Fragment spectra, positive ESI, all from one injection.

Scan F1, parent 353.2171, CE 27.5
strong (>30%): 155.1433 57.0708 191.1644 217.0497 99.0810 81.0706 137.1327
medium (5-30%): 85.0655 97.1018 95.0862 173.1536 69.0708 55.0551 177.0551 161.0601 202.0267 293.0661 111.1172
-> C16H33O8+; most likely C16H32O8 as [M+H]+. No structure assigned. Likely class: Fatty Acyls. Confidence 0.97.
Peaks:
  191.1644 C10H23O3+
  177.0551 C10H9O3+
  173.1536 C10H21O2+
  161.0601 C10H9O2+
  155.1433 C10H19O+
  137.1327 C10H17+
  111.1172 C8H15+
  99.0810 C6H11O+
  97.1018 C7H13+
  95.0862 C7H11+
  85.0655 C5H9O+
  81.0706 C6H9+
  69.0708 C5H9+
  57.0708 C4H9+
  55.0551 C4H7+

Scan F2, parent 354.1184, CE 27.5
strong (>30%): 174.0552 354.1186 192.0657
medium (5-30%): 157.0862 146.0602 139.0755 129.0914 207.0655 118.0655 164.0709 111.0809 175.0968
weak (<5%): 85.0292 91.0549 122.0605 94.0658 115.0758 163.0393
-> Ion formula C16H20NO8+; adduct and structure open. Confidence 1.00.
Peaks:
  354.1186 precursor
  207.0655 C11H11O4+
  192.0657 C10H10NO3+
  175.0968 C8H15O4+
  174.0552 C10H8NO2+
  164.0709 C9H10NO2+
  157.0862 C8H13O3+
  146.0602 C9H8NO+
  139.0755 C8H11O2+
  129.0914 C7H13O2+
  122.0605 C7H8NO+
  118.0655 C8H8N+
  115.0758 C6H11O2+
  111.0809 C7H11O+
  94.0658 C6H8N+
  91.0549 C7H7+
  85.0292 C4H5O2+

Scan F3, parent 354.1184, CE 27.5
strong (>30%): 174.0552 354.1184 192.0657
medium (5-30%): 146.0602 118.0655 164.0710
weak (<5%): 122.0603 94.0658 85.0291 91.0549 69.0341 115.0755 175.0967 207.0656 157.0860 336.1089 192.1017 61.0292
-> Ion formula C16H20NO8+; adduct and structure open. Confidence 1.00.
Peaks:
  354.1184 precursor
  192.0657 C10H10NO3+
  174.0552 C10H8NO2+
  164.0710 C9H10NO2+
  146.0602 C9H8NO+
  118.0655 C8H8N+

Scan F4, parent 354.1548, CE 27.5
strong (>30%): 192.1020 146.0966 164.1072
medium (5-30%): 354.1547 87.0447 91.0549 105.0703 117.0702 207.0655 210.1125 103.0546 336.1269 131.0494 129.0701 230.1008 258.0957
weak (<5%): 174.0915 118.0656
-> Ion formula C17H24NO7+; adduct and structure open. Confidence 0.96.
Peaks:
  354.1547 precursor
  210.1125 C11H16NO3+
  207.0655 C11H11O4+
  192.1020 C11H14NO2+
  174.0915 C11H12NO+
  164.1072 C10H14NO+
  146.0966 C10H12N+
  131.0494 C9H7O+
  129.0701 C10H9+
  117.0702 C9H9+
  105.0703 C8H9+
  103.0546 C8H7+
  91.0549 C7H7+
  87.0447 C4H7O2+

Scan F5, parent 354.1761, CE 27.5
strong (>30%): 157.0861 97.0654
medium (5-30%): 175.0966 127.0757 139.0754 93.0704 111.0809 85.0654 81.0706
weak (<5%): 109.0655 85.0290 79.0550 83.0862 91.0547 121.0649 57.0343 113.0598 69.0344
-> C14H28NO9+; most likely C14H24O9 as [M+NH4]+. No structure assigned. Confidence 0.72.
Peaks:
  175.0966 C8H15O4+
  157.0861 C8H13O3+
  139.0754 C8H11O2+
  127.0757 C7H11O2+
  111.0809 C7H11O+
  109.0655 C7H9O+
  97.0654 C6H9O+
  93.0704 C7H9+
  85.0654 C5H9O+
  81.0706 C6H9+
Candidates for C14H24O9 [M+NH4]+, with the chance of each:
  0.06 OCC1OC(OC2C3CCC(O)(C3)C(O)C2O)C(O)C(O)C1O
  0.06 O=C(O)CC1(OC2OC(CO)C(O)C(O)C2O)CCC(O)CC1
  0.03 O=C(O)CCCCCCC(=O)OC1OC(CO)C(O)C(O)C1O (in silico)
  0.85 none of these

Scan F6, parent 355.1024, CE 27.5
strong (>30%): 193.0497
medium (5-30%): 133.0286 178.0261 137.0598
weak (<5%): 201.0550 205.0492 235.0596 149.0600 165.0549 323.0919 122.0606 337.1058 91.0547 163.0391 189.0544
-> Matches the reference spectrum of Scopolin. Formula C16H18O9, ion [M+H]+, structure OC1C(CO)OC(Oc2cc3oc(=O)ccc3cc2OC)C(O)C1O. Isomers are not excluded. Belongs to Phenylpropanoids and polyketides / Coumarins and derivatives. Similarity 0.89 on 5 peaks.
Peaks:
  193.0497 C10H9O4+
  149.0600 C9H9O2+
  137.0598 C8H9O2+
  133.0286 C8H5O2+

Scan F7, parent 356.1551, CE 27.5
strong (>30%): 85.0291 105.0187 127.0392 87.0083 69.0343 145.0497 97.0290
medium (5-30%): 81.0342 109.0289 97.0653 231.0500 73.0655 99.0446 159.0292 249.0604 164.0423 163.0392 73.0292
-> C13H26NO10+; most likely C13H22O10 as [M+NH4]+. No structure assigned. Confidence 0.99.
Peaks:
  163.0392 C9H7O3+
  159.0292 C6H7O5+
  145.0497 C6H9O4+
  127.0392 C6H7O3+
  109.0289 C6H5O2+
  105.0187 C3H5O4+
  99.0446 C5H7O2+
  97.0653 C6H9O+
  97.0290 C5H5O2+
  87.0083 C3H3O3+
  85.0291 C4H5O2+
  81.0342 C5H5O+
  73.0655 C4H9O+
  73.0292 C3H5O2+
  69.0343 C4H5O+

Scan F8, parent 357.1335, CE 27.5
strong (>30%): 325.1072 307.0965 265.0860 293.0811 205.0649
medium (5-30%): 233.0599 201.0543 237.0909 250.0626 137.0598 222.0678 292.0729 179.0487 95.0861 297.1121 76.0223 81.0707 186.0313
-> C20H21O6+; most likely C20H20O6 as [M+H]+. No structure assigned. Likely class: Stilbenes. Confidence 0.95.
Peaks:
  325.1072 C19H17O5+ loss of CH4O
  307.0965 C19H15O4+ loss of CH6O2
  297.1121 C18H17O4+ loss of C2H4O2
  293.0811 C18H13O4+ loss of C2H8O2
  292.0729 C18H12O4+•
  265.0860 C17H13O3+ loss of C3H8O3
  250.0626 C16H10O3+•
  237.0909 C16H13O2+
  222.0678 C15H10O2+•
  205.0649 C15H9O+
  201.0543 C12H9O3+
  186.0313 C11H6O3+•
  179.0487 C13H7O+
  137.0598 C8H9O2+
  95.0861 C7H11+
  81.0707 C6H9+

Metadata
Source given for the study: Melia azedarach
Acquired on: Q Exactive
Title: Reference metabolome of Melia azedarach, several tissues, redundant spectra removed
